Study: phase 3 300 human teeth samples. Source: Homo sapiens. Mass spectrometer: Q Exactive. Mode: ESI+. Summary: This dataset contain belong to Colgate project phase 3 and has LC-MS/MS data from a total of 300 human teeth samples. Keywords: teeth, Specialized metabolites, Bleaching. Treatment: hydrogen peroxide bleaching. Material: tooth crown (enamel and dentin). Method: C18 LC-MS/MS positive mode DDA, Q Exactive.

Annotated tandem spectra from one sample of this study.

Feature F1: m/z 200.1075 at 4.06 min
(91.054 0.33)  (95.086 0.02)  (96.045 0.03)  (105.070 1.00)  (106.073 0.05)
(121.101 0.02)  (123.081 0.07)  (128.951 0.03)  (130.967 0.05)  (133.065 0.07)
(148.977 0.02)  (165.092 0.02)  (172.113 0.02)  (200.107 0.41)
The ion is C13H14NO+. (p = 1.00).
Peaks:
  91.054: C7H7+
  105.070: C8H9+
  133.065: C9H9O+
  200.107: C13H14NO+ precursor

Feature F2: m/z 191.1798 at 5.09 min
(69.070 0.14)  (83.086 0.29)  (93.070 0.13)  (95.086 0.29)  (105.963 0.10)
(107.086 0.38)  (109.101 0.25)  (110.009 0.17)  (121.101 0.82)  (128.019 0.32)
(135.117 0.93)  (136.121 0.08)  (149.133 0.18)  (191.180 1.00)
The ion is C14H23+. (p = 1.00).
Peaks:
  69.070: C5H9+
  83.086: C6H11+
  93.070: C7H9+
  95.086: C7H11+
  107.086: C8H11+
  109.101: C8H13+
  121.101: C9H13+
  135.117: C10H15+
  149.133: C11H17+
  191.180: C14H23+ precursor

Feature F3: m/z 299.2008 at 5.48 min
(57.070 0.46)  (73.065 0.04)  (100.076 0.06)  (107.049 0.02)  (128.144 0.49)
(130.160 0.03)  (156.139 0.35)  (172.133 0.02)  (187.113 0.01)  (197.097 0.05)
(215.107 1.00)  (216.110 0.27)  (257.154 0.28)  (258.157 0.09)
Ion C20H27O2+, likely [M+H]+ of C20H26O2; structure open. (p = 0.91).
Chance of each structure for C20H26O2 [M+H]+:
  Cc1cc(O)c(C(C)C)cc1-c1cc(C(C)C)c(O)cc1C (0.06)
  Cc1cc(-c2cc(C)cc(C(C)C)c2O)c(O)c(C(C)C)c1 (0.03)
  Cc1cc(-c2cc(C)c(O)cc2C(C)C)c(C(C)C)cc1O (0.03)
  none of these (0.88)
Peaks:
  57.070: C4H9+
  197.097: C14H13O+
  215.107: C14H15O2+
  257.154: C17H21O2+

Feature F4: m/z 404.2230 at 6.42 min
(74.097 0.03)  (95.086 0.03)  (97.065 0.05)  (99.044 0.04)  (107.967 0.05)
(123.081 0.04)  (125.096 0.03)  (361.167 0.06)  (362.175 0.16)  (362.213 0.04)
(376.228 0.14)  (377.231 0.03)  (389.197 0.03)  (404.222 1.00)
The ion is C26H30NO3+. (p = 0.93).
Peaks:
  74.097: C4H12N+
  95.086: C7H11+
  97.065: C6H9O+
  99.044: C5H7O2+
  125.096: C8H13O+
  361.167: C23H23NO3+•
  362.175: C23H24NO3+
  362.213: C24H28NO2+
  376.228: C25H30NO2+
  404.222: C26H30NO3+ precursor

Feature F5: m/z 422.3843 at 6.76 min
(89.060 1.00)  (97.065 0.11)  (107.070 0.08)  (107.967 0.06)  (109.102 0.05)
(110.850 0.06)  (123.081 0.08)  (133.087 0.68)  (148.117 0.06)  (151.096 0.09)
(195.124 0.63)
Ion C23H52NO5+, likely [M+NH4]+ of C23H48O5; structure open. (p = 0.90).
Chance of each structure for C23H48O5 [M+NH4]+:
  2-[2-[2-(2-pentadecoxyethoxy)ethoxy]ethoxy]ethanol, CCCCCCCCCCCCCCCOCCOCCOCCOCCO (0.48)
  none of these (0.52)
Peaks:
  97.065: C6H9O+
  107.070: C4H11O3+
  109.102: C8H13+
  151.096: C6H15O4+
  195.124: C8H19O5+

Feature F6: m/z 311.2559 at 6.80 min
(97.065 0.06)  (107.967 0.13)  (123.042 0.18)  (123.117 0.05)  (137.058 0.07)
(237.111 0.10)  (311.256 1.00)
Ion C17H36NaO3+, likely [M+Na]+ of C17H36O3; structure open. Likely class: Organooxygen compounds. This ion alone may not settle the call. (p = 0.92).
Peaks:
  97.065: C6H9O+
  123.117: C9H15+
  311.256: C17H36NaO3+ precursor

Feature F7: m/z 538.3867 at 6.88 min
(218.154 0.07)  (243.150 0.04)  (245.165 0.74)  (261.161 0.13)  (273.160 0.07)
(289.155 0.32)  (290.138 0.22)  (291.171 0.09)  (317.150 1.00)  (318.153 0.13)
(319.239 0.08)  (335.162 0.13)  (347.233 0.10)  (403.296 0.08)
No annotation.

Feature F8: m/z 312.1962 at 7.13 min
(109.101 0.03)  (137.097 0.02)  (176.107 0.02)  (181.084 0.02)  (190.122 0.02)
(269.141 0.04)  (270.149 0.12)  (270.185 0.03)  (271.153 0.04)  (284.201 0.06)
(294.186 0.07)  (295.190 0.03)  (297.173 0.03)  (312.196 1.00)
Ion C20H26NO2+, likely [M+H]+ of C20H25NO2; structure open. (p = 0.98).
Peaks:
  109.101: C8H13+
  137.097: C9H13O+
  176.107: C11H14NO+
  190.122: C12H16NO+
  269.141: C17H19NO2+•
  270.149: C17H20NO2+
  270.185: C18H24NO+
  284.201: C19H26NO+
  294.186: C20H24NO+
  297.173: C19H23NO2+•
  312.196: C20H26NO2+ precursor

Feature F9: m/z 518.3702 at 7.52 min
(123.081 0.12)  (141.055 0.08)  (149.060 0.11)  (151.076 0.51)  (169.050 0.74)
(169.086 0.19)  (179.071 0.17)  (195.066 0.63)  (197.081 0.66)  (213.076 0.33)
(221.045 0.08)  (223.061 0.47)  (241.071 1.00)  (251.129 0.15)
Ion C27H52NO8+, likely [M+NH4]+ of C27H48O8; structure open. (p = 0.93).
Peaks:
  141.055: C7H9O3+
  149.060: C9H9O2+
  151.076: C9H11O2+
  169.050: C8H9O4+
  169.086: C9H13O3+
  179.071: C10H11O3+
  195.066: C10H11O4+
  197.081: C10H13O4+
  213.076: C10H13O5+
  221.045: C11H9O5+
  223.061: C11H11O5+
  241.071: C11H13O6+
  251.129: C14H19O4+

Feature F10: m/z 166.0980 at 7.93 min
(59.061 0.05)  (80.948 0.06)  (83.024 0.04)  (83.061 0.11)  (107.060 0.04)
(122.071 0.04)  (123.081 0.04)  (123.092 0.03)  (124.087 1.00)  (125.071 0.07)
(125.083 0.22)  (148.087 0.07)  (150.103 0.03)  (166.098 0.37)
The ion is C8H12N3O+. (p = 0.99).
Peaks:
  59.061: C2H7N2+
  83.024: C3H3N2O+
  83.061: C4H7N2+
  124.087: C6H10N3+
  125.071: C6H9N2O+
  148.087: C8H10N3+
  166.098: C8H12N3O+ precursor

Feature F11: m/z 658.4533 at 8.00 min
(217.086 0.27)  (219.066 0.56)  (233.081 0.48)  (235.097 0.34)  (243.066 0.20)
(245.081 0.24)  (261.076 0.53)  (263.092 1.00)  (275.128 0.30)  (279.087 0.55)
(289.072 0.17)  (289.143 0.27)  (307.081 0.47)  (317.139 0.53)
No annotation.

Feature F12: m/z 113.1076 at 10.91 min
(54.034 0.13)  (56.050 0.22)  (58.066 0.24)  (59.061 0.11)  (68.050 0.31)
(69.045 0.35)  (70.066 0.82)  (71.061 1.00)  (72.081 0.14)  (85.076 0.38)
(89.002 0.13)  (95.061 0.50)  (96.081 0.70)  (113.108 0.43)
Ion C6H13N2+, likely [M+H]+ of C6H12N2; structure open. (p = 0.93).
Peaks:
  54.034: C3H4N+
  56.050: C3H6N+
  58.066: C3H8N+
  59.061: C2H7N2+
  68.050: C4H6N+
  69.045: C3H5N2+
  70.066: C4H8N+
  71.061: C3H7N2+
  72.081: C4H10N+
  85.076: C4H9N2+
  96.081: C6H10N+
  113.108: C6H13N2+ precursor
